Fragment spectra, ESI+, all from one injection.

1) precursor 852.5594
575.5008	100
852.5610	71 (C43H83NO13P+ precursor)
834.6007	19
835.5331	16 (C43H80O13P+ (NH3 lost))
184.0739	12
723.5414	2
540.4789	2
664.4614	1
794.5906	1
Interpretation: Fragments are those of a phosphatidylinositol. Mass fits PI 34:2, C43H79O13P, as [M+NH4]+. tR 322 s.

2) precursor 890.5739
613.5189	100 (C40H69O4+)
873.5472	15 (C46H82O13P+ (NH3 lost))
890.5763	15 (C46H85NO13P+ precursor)
327.2899	6 (C20H39O3+)
Interpretation: Ion C46H85NO13P+, likely [M+NH4]+ of C46H81O13P; structure open. Class: Glycerophospholipids. tR 339 s.

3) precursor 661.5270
661.5262	100 (C36H74N2O6P+ precursor)
184.0735	65 (C5H15NO4P+)
643.5229	2
125.0001	1
86.0975	1
643.2874	1
Interpretation: Level 3: SM 31:1;O2 | C36H73N2O6P | [M+H]+. tR 287 s.

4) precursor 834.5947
834.5930	100 (C44H84NO13+ precursor)
816.5835	97 (C44H82NO12+ (H2O lost))
492.4760	91
236.2376	16 (C16H30N+)
510.4891	15
474.4675	12 (C32H60NO+)
264.2687	11 (C18H34N+)
774.5159	6
654.5302	4
462.4669	3
254.2494	2
476.4819	2
672.5445	1
781.5532	1
282.2780	1
224.2383	1
184.0740	1
Interpretation: [M+H]+ of C44H83NO13. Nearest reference: Hex2Cer 32:1;O2; the fit is partial. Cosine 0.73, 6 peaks. tR 316 s.

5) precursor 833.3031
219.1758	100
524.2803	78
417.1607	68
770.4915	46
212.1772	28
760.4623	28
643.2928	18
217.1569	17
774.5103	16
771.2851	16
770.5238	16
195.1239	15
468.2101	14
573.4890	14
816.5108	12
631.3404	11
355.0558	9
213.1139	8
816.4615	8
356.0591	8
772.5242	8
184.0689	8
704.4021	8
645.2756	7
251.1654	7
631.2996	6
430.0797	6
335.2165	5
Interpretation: No confident match or formula. tR 286 s.

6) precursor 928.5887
651.5327	100
928.5885	18 (C49H87NO13P+ precursor)
911.5717	14 (C49H84O13P+ (NH3 lost))
824.5369	3
868.4923	1
911.5101	1
Interpretation: phosphatidylinositol; PI 40:6; C49H83O13P; [M+NH4]+. tR 352 s.

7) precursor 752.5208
752.5193	100 (C40H76NNaO8P+ precursor)
693.4474	15 (C37H67NaO8P+ (C3H9N lost))
569.4539	12
547.4736	4
146.9828	2 (C2H5NaO4P+)
573.5288	1 (C38H69O3+)
735.5724	1
547.5041	1
Interpretation: Ion C40H76NNaO8P+, likely [M+Na]+ of C40H76NO8P; structure open. Class: Glycerophospholipids. tR 343 s.

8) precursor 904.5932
627.5339	100 (C41H71O4+)
887.5618	16 (C47H84O13P+ (NH3 lost))
341.3051	6 (C21H41O3+)
Interpretation: Ion C47H87NO13P+, likely [M+NH4]+ of C47H83O13P; structure open. Class: Glycerophospholipids. tR 359 s.

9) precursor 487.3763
487.3798	100 (C31H51O4+ precursor)
427.3590	69 (C29H47O2+ (C2H4O2 lost))
445.3653	48
203.1060	19 (C13H15O2+)
165.0906	18 (C10H13O2+)
205.1265	7
177.0913	6 (C11H13O2+)
231.1392	6 (C15H19O2+)
427.0109	5
217.1217	5 (C14H17O2+)
191.1078	5 (C12H15O2+)
189.0924	5 (C12H13O2+)
151.0755	3 (C9H11O2+)
163.0760	3 (C10H11O2+)
399.3544	3
469.4149	3
175.0706	3
409.3463	3 (C29H45O+ (C2H6O3 lost))
219.1415	3
227.1485	2
188.0850	2
259.1685	2
345.2934	2
301.2238	2
427.0321	2
59.0641	2
245.1712	2
399.3888	2
Interpretation: Ion formula C31H51O4+; adduct and structure open. Class: Prenol lipids. tR 294 s.

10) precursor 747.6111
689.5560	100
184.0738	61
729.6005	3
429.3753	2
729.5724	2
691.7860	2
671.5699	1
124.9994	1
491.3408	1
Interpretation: Unknown. tR 336 s.

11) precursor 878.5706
601.5156	100
431.3507	13 (C28H47O3+)
432.3591	11 (C24H51NO3P+)
861.5515	10 (C45H82O13P+ (NH3 lost))
712.5457	6
861.5168	6
861.6361	5
818.4987	3
558.3470	2
796.5555	2
184.0681	2
711.5138	1
313.2786	1
Interpretation: [M+NH4]+ of PI 36:3, C45H81O13P (rule-based lipid annotation). tR 334 s.

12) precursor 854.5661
854.5626	100 (C50H81NO8P+ precursor)
577.5161	21
184.0732	12 (C5H15NO4P+)
837.5499	3 (C50H78O8P+ (NH3 lost))
794.5110	2 (C47H73NO7P+ (C3H8O lost))
573.4927	1
795.4871	1
794.4824	1
600.2990	1
476.3123	1
502.3276	1
735.4278	1
671.4996	1
836.5976	1
851.8136	1
Interpretation: [M+H]+ of PC 42:10, C50H80NO8P (rule-based lipid annotation). tR 349 s.

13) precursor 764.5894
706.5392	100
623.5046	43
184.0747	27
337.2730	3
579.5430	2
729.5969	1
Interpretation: Unassigned. tR 363 s.

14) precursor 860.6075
860.6042	100 (C46H86NO13+ precursor)
842.5988	65 (C46H84NO12+ (H2O lost))
518.4948	60 (C34H64NO2+)
262.2537	13 (C18H32N+)
536.4996	10
500.4852	10 (C34H62NO+)
264.2683	4 (C18H34N+)
800.5051	4
802.5524	3
488.4864	3 (C33H62NO+)
800.5390	2
802.5130	2
698.5659	2
680.5444	2
798.4640	2
280.2611	2
184.0726	1
516.8249	1
666.5125	1
801.5549	1
843.5358	1
59.0618	1
680.5920	1
739.4915	1
250.2482	1
798.5175	1
857.8708	1
619.4772	1
Interpretation: Level 3: C46H85NO13 | [M+H]+ | Hex2Cer 34:2;O2 or isomer. Only the total of carbons and double bonds is known. Compound class: dihexosylceramide. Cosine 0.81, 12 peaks. tR 327 s.

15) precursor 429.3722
429.3720	100 (C29H49O2+ precursor)
165.0914	72 (C10H13O2+)
163.1118	17 (C11H15O+)
205.1223	14 (C13H17O2+)
191.1067	12 (C12H15O2+)
177.0912	11 (C11H13O2+)
219.1380	9 (C14H19O2+)
149.0960	9 (C10H13O+)
401.3419	7 (C27H45O2+ (C2H4 lost))
411.3622	6 (C29H47O+ (H2O lost))
175.1115	6 (C12H15O+)
233.1533	5 (C15H21O2+)
201.1278	4 (C14H17O+)
303.2313	4 (C20H31O2+)
289.2151	4 (C19H29O2+)
137.0963	4 (C9H13O+)
247.1683	3 (C16H23O2+)
275.2008	3 (C18H27O2+)
317.2482	3 (C21H33O2+)
373.3109	3
187.1118	3
57.0722	2
215.1439	2
345.2793	2
261.1855	2
71.0871	2
189.1274	2
177.1278	2
Interpretation: Ion formula C29H49O2+; adduct and structure open. Class: Prenol lipids. tR 332 s.

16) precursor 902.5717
625.5172	100
902.5677	23 (C47H85NO13P+ precursor)
885.5446	12
339.2917	5 (C21H39O3+)
Interpretation: Ion C47H85NO13P+, likely [M+NH4]+ of C47H81O13P; structure open. Class: Glycerophospholipids. tR 329 s.

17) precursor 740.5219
599.4993	100
184.0739	53 (C5H15NO4P+)
738.1751	9
681.5206	8 (C40H74O6P+ (CHNO2 lost))
557.5170	8 (C34H69O5+)
502.3192	4
337.2797	4
599.5620	3
733.5430	3
681.4634	3
603.8146	2
124.9996	2
Interpretation: Ion formula C41H75NO8P+; adduct and structure open. tR 368 s.

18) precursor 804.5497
804.5493	100 (C44H80NNaO8P+ precursor)
745.4771	20 (C41H71NaO8P+ (C3H9N lost))
621.4850	17
599.4990	4
146.9824	2 (C2H5NaO4P+)
801.9728	1
746.5565	1
184.0736	1
Interpretation: Ion C44H80NNaO8P+, likely [M+Na]+ of C44H80NO8P; structure open. Class: Glycerophospholipids. tR 364 s.

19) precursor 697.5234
697.5239	100 (C37H75N2NaO6P+ precursor)
638.4520	44 (C34H66NNaO6P+ (C3H9N lost))
514.4592	29 (C32H61NNaO2+)
474.4656	1
146.9816	1
492.4732	1
695.2899	1
Interpretation: [M+Na]+ of SM 32:1;O2, C37H75N2O6P. tR 311 s.

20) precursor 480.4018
463.3781	100 (C29H51O4+ (NH3 lost))
445.3686	61 (C29H49O3+ (H2O + NH3 lost))
480.4029	34 (C29H54NO4+ precursor)
403.3566	33 (C27H47O2+ (C2H7NO2 lost))
167.0709	11 (C9H11O3+)
337.3484	11 (C23H45O+)
417.3710	10 (C28H49O2+ (CH5NO2 lost))
125.0605	7 (C7H9O2+)
385.3463	7 (C27H45O+ (C2H9NO3 lost))
427.3560	7 (C29H47O2+ (2 H2O + NH3 lost))
137.0605	5 (C8H9O2+)
127.0395	4 (C6H7O3+)
399.3631	4 (C28H47O+ (CH7NO3 lost))
319.3360	3
71.0502	2
213.1302	2
277.2167	2
123.1186	2
207.1395	2
281.0480	2
151.0762	2
333.2684	1
193.1201	1
97.1006	1
409.3489	1
165.0921	1
139.1495	1
179.1074	1
Interpretation: Ion C29H54NO4+, likely [M+NH4]+ of C29H50O4; structure open. tR 299 s.
Chance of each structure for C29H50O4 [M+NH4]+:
CC1=C(CCC(C)(O)CCCC(C)CCCC(C)CCCC(C)C)C(=O)C2(C)OC2(C)C1=O 16%
Alpha-Tocospiro A, CC(=O)C1(O)C(C)=C(C)C(=O)C12CCC(C)(CCCC(C)CCCC(C)CCCC(C)C)O2 15%
CC1=C(C)C(=O)C2(CCC(C)(O)CCCC(C)CCCC(C)CCCC(C)C)OC2(C)C1=O 10%
CC1=C2CCC(C)(CCCC(C)CCCC(C)CCCC(C)C)OC23OC3(C)C(C)(O)C1=O 7%
CC(=O)C12OC(C)(CCCC(C)CCCC(C)CCCC(C)C)CCC1(O)C(=O)C(C)=C2C 5%
not listed 47%

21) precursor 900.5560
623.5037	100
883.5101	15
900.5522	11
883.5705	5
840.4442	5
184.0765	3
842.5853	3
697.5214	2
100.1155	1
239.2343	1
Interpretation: [M+NH4]+ of PI 38:6, C47H79O13P (rule-based lipid annotation). Only the total of carbons and double bonds is known. tR 314 s.

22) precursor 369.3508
369.3535	100 (C27H45+ precursor)
161.1327	11 (C12H17+)
147.1169	11 (C11H15+)
135.1174	6 (C10H15+)
175.1482	5 (C13H19+)
215.1801	4 (C16H23+)
243.2124	4 (C18H27+)
259.2425	4 (C19H31+)
149.1327	4 (C11H17+)
257.2271	3 (C19H29+)
287.2770	3
95.0867	3 (C7H11+)
109.1020	3 (C8H13+)
133.1024	3 (C10H13+)
81.0714	3
189.1635	3 (C14H21+)
233.2262	3 (C17H29+)
119.0858	3 (C9H11+)
203.1797	3 (C15H23+)
121.1016	2 (C9H13+)
201.1648	2 (C15H21+)
229.1970	2 (C17H25+)
273.2564	2
217.1942	2 (C16H25+)
163.1487	2 (C12H19+)
107.0877	2
247.2430	2 (C18H31+)
123.1172	1 (C9H15+)
Interpretation: Ion formula C27H45+; adduct and structure open. Class: Steroids and steroid derivatives. tR 365 s.

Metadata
Species: Homo sapiens
Material: blood plasma
Time: about 3 weeks, before tenth ECT
Clinical group: treatment-resistant depression
Treatment: electroconvulsive therapy
Method: QTOF positive mode
Study: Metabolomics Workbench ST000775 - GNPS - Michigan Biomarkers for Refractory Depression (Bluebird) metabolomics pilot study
